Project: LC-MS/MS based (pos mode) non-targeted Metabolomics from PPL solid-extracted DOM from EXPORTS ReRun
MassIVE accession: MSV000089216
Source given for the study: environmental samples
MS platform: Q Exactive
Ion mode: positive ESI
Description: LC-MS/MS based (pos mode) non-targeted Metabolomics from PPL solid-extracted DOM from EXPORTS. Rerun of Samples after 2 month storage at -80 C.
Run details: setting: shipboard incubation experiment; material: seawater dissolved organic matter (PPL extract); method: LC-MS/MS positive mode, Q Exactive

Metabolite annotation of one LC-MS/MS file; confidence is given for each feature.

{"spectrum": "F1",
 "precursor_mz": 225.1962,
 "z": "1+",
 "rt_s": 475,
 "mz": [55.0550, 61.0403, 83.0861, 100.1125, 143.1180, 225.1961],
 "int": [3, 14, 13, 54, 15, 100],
 "annotation": ["C4H7+", "", "C6H11+ (piece *C1CCCCC1)", "C6H14N+ (piece *NC1CCCCC1)", "C7H15N2O+ (piece *NC(=O)NC1CCCCC1)", "precursor"]}
Call: [M+H]+ of C13H24N2O: Dicyclohexylurea, O=C(NC1CCCCC1)NC1CCCCC1. (p = 1.00).
Chance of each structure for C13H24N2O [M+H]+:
  1.00 Dicyclohexylurea, O=C(NC1CCCCC1)NC1CCCCC1
  0.00 not listed

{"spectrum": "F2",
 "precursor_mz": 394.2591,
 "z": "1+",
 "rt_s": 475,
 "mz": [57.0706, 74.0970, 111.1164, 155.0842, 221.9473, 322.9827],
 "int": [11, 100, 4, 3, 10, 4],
 "annotation": ["C4H9+", "C4H12N+", "", "", "", ""]}
Call: The ion is C22H36NO5+. (p = 0.95)

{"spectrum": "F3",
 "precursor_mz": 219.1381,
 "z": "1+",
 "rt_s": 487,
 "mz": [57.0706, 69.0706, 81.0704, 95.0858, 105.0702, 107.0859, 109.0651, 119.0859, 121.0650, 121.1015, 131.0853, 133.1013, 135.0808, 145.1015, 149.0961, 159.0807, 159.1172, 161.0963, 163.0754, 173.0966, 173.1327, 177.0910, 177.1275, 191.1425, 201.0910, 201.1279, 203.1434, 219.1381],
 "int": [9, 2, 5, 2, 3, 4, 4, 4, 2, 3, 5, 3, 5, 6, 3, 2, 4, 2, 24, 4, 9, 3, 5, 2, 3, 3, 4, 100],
 "annotation": ["C4H9+", "C5H9+", "C6H9+", "C7H11+", "C8H9+", "C8H11+", "C7H9O+", "C9H11+", "C8H9O+ loss of C6H10O", "C9H13+ loss of C5H6O2", "C10H11+ loss of C4H8O2", "C10H13+ loss of C4H6O2", "C9H11O+ loss of C5H8O", "C11H13+ loss of C3H6O2", "C10H13O+ loss of C4H6O", "C11H11O+ loss of C3H8O", "C12H15+ loss of C2H4O2", "C11H13O+ loss of C3H6O", "C10H11O2+ loss of C4H8", "C12H13O+ loss of C2H6O", "C13H17+ loss of CH2O2", "C11H13O2+ loss of C3H6", "C12H17O+ loss of C2H2O", "C13H19O+ loss of CO", "", "C14H17O+ loss of H2O", "", "precursor"]}
Call: The ion is C14H19O2+. (p = 1.00)
